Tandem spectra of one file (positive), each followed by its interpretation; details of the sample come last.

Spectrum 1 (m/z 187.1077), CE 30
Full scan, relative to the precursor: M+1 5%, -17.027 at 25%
44.049   780 C2H6N+
70.065   9999 C4H8N+
84.044   1197 C4H6NO+
84.081   484 C5H10N+
114.972   648
116.071   2883 C5H10NO2+ (loss of C3H5NO)
119.975   964
163.940   851
169.061   435
187.108   3064 C8H15N2O3+ precursor
Annotation: The ion is C8H15N2O3+. Elutes at 52 s.

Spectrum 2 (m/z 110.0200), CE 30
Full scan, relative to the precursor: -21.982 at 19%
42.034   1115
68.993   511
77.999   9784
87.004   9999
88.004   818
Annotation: Unassigned. Elutes at 53 s.

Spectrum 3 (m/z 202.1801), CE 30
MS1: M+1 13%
62.060   1075 C2H8NO+
70.065   402 C4H8N+
84.081   228 C5H10N+
86.097   280 C5H12N+
101.976   367
102.091   2717 C5H12NO+
130.966   243
145.966   205
156.066   224
202.180   9999 C11H24NO2+ precursor
Annotation: The ion is C11H24NO2+. Elutes at 53 s.

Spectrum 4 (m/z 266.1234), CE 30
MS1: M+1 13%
84.081   410
86.060   694 C4H8NO+
98.060   759 C5H8NO+
104.071   657 C4H10NO2+
116.071   884 C5H10NO2+
182.081   922 C9H12NO3+ (loss of CH8O4)
194.081   518 C10H12NO3+ (loss of H8O4)
230.102   2656 C10H16NO5+ (loss of 2 H2O)
248.113   9999 C10H18NO6+ (loss of H2O)
266.122   611 C10H20NO7+ precursor
Annotation: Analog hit: a known compound | O=CC(NCC(O)CO)C(O)C(O)C(O)CO | [M+H]+ | delta +12.0000 | +C. 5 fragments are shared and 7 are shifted. Ion C10H20NO7+, neutral C10H19NO7. The formula is firmer than the structure. Elutes at 53 s.

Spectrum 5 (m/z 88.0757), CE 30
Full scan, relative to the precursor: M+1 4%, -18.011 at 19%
42.034   251 C2H4N+ (loss of C2H6O)
43.018   182 C2H3O+ (loss of C2H7N)
46.065   1061 C2H8N+ (loss of C2H2O)
60.044   129 C2H6NO+ (loss of C2H4)
70.029   168
70.065   347 C4H8N+ (loss of H2O)
71.013   106
77.001   600
86.006   559
88.076   9999 C4H10NO+ precursor
Annotation: The ion is C4H10NO+. May be an in-source fragment. Elutes at 53 s.

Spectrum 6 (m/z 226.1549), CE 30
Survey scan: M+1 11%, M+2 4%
84.081   374
125.071   561 C6H9N2O+
209.128   9999 C11H17N2O2+ (loss of NH3)
226.155   5878 C11H20N3O2+ precursor
Annotation: C11H20N3O2+; most likely C11H19N3O2 as [M+H]+. No structure assigned. Class: Carboxylic acids and derivatives. Elutes at 53 s.
Possible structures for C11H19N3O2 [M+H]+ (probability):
NCCCCC1NC(=O)C2CCCN2C1=O, p=0.40
not listed, p=0.60

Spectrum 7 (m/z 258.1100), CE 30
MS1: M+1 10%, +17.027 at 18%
84.081   337
86.097   589 C5H12N+
104.107   9999 C5H14NO+
125.000   743 C2H6O4P+
129.102   571
184.073   819 C5H15NO4P+ (loss of C3H6O2)
234.991   338
258.110   1689 C8H21NO6P+ precursor
Annotation: C8H21NO6P, seen as [M]+. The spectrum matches Glycero-3-phosphocholine, C[N+](C)(C)CCOP(=O)(O)OCC(O)CO (MSI level 2). A positional isomer or stereoisomer could give the same spectrum. Elutes at 53 s.

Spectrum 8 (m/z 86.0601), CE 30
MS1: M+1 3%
41.039   100 C3H5+ (loss of CH3NO)
44.050   183 C2H6N+ (loss of C2H2O)
45.034   74
58.065   175 C3H8N+ (loss of CO)
68.049   207 C4H6N+ (loss of H2O)
69.034   2225 C4H5O+ (loss of NH3)
69.070   249
86.060   9999 C4H8NO+ precursor
Annotation: The ion is C4H8NO+. Elutes at 53 s.

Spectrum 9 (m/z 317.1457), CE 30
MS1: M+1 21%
84.081   456 C5H10N+
86.060   3308 C4H8NO+
101.071   986 C4H9N2O+
129.066   603 C5H9N2O2+
129.102   651 C6H13N2O+
171.075   433 C7H11N2O3+
189.087   9999 C7H13N2O4+
Annotation: C12H21N4O6+; most likely C12H20N4O6 as [M+H]+. No structure assigned. Class: Carboxylic acids and derivatives. Elutes at 54 s.
Possible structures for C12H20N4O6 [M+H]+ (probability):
CC(NC(=O)CN)C(=O)N1CC(O)CC1C(=O)NCC(=O)O (in silico), p=0.16
not listed, p=0.84

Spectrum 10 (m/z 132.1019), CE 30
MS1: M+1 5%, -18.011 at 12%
74.024   371
84.044   353
86.060   898 C4H8NO+ (loss of C2H6O)
86.096   9999 C5H12N+ (loss of CH2O2)
87.055   494
90.055   890 C3H8NO2+ (loss of C3H6)
113.964   1176
132.102   759 C6H14NO2+ precursor
Annotation: The ion is C6H14NO2+. Class: Carboxylic acids and derivatives. May be an in-source fragment. Elutes at 54 s.

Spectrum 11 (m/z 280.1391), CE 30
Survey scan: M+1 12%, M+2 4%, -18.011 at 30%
72.081   1372 C4H10N+
112.050   985
118.086   2861 C5H12NO2+
130.086   1858 C6H12NO2+
174.969   3855
198.112   771 C10H16NO3+ (loss of CH6O4)
216.123   5390 C10H18NO4+ (loss of CH2O2 + H2O)
234.134   1529 C10H20NO5+ (loss of CH2O2)
244.118   5903 C11H18NO5+ (loss of 2 H2O)
262.128   9999 C11H20NO6+ (loss of H2O)
Annotation: C11H22NO7+; most likely C11H21NO7 as [M+H]+. No structure assigned. Class: Carboxylic acids and derivatives. Elutes at 55 s.
Possible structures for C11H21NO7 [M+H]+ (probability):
N-(1-Deoxy-1-fructosyl)valine, CC(C)C(NCC1(O)OC(CO)C(O)C1O)C(=O)O, p=0.15
CC(C)C(NCC(=O)C(O)C(O)C(O)CO)C(=O)O, p=0.08
N-(1-deoxy-fructopyranos-1-yl)-valine betaine, CC(C)C(NCC1(O)OCC(O)C(O)C1O)C(=O)O, p=0.07
not listed, p=0.70

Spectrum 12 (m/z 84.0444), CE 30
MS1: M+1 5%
41.039   148 C3H5+ (loss of HNCO)
42.034   195 C2H4N+ (loss of C2H2O)
43.037   94
56.049   698 C3H6N+ (loss of CO)
57.033   51 C3H5O+ (loss of HCN)
84.044   9999 C4H6NO+ precursor
Annotation: The ion is C4H6NO+. Elutes at 55 s.

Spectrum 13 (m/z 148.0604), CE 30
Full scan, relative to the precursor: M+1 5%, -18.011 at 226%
74.024   2859
84.044   9999 C4H6NO+ (loss of CH2O2 + H2O)
84.081   698
102.055   5668 C4H8NO2+ (loss of CH2O2)
102.091   1065
130.050   5790 C5H8NO3+ (loss of H2O)
130.086   788
130.098   562
131.090   345
148.060   2561 C5H10NO4+ precursor
Annotation: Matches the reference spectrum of glutamic acid. Formula C5H9NO4, ion [M+H]+, structure NC(CCC(=O)O)C(=O)O. Stereochemistry is not determined. Elutes at 56 s.

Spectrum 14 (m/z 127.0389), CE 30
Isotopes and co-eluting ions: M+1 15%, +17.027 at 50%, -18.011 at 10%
43.018   856 C2H3O+ (loss of C4H4O2)
55.018   286 C3H3O+ (loss of C3H4O2)
69.033   704 C4H5O+ (loss of C2H2O2)
71.049   514 C4H7O+ (loss of C2O2)
81.033   702 C5H5O+ (loss of CH2O2)
81.070   282
82.065   925
99.044   835 C5H7O2+ (loss of CO)
109.028   2091 C6H5O2+ (loss of H2O)
127.039   9999 C6H7O3+ precursor
Annotation: The ion is C6H7O3+. May be an in-source fragment. Elutes at 56 s.

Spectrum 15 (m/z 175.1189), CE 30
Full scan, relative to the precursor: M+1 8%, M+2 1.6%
60.056   4855
70.065   4172 C4H8N+
72.081   866 C4H10N+
112.087   575 C5H10N3+ (loss of CH5NO2)
116.071   5004 C5H10NO2+ (piece *CCCC(N)C(=O)O)
130.097   1719 C5H12N3O+ (loss of CH3NO)
132.958   453
157.109   424 C6H13N4O+ (loss of H2O)
158.093   1599 C6H12N3O2+ (loss of NH3)
175.119   9999 C6H15N4O2+ precursor
Annotation: Neutral formula C6H14N4O2 ([M+H]+); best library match Arginine, SMILES N=C(N)NCCCC(N)C(=O)O. (Organic acids and derivatives > Carboxylic acids and derivatives). Elutes at 56 s.

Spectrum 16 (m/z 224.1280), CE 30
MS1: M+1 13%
58.065   1058 C3H8N+
60.081   718 C3H10N+
79.054   464 C6H7+
93.070   1631 C7H9+
121.065   1708 C8H9O+
165.055   5268 C9H9O3+ (loss of C3H9N)
224.128   9999 C12H18NO3+ precursor
Annotation: The ion is C12H18NO3+. Elutes at 56 s.

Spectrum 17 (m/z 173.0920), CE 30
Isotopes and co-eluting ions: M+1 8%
70.065   1715 C4H8N+
114.971   684
116.071   9999 C5H10NO2+ (loss of C2H3NO)
127.087   837 C6H11N2O+ (loss of CH2O2)
173.092   2744 C7H13N2O3+ precursor
Annotation: The ion is C7H13N2O3+. Class: Carboxylic acids and derivatives. May be an in-source fragment. Elutes at 56 s.

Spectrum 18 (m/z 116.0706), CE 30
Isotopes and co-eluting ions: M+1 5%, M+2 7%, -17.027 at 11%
70.065   9999 C4H8N+ (loss of CH2O2)
98.060   306
116.071   9301 C5H10NO2+ precursor
Annotation: The ion is C5H10NO2+. Class: Carboxylic acids and derivatives. May be an in-source fragment. Elutes at 56 s.

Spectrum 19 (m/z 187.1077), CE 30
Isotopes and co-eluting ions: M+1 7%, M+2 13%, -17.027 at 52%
44.049   1147 C2H6N+
70.065   899 C4H8N+
76.039   1262 C2H6NO2+
84.044   4162 C4H6NO+
116.071   9999 C5H10NO2+ (loss of C3H5NO)
141.066   502 C6H9N2O2+ (loss of C2H6O)
169.061   1205
187.107   1548 C8H15N2O3+ precursor
Annotation: The ion is C8H15N2O3+. May be an in-source fragment. Elutes at 57 s.

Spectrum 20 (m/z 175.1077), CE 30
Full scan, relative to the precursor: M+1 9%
60.056   666
70.065   639 C4H8N+
72.081   9999 C4H10N+
116.070   798 C5H10NO2+ (loss of C2H5NO)
129.018   346
139.003   538
Annotation: C7H15N2O3+; most likely C7H14N2O3 as [M+H]+. No structure assigned. Elutes at 57 s.
Possible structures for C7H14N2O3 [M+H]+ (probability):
val-gly, CC(C)C(N)C(=O)NCC(=O)O, p=0.27
Gly-Val, CC(C)C(NC(=O)CN)C(=O)O, p=0.14
not listed, p=0.59

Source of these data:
Source: Lacticaseibacillus casei
Instrument: Thermo Orbitrap Exploris 120
Material: bacterial cells
Dose: 1.5 mM
Medium: MRS
Genotype: evolved strain
Treatment: hydrogen peroxide oxidative stress
Time: 2 hours
Method: positive ion mode, reversed phase
Study: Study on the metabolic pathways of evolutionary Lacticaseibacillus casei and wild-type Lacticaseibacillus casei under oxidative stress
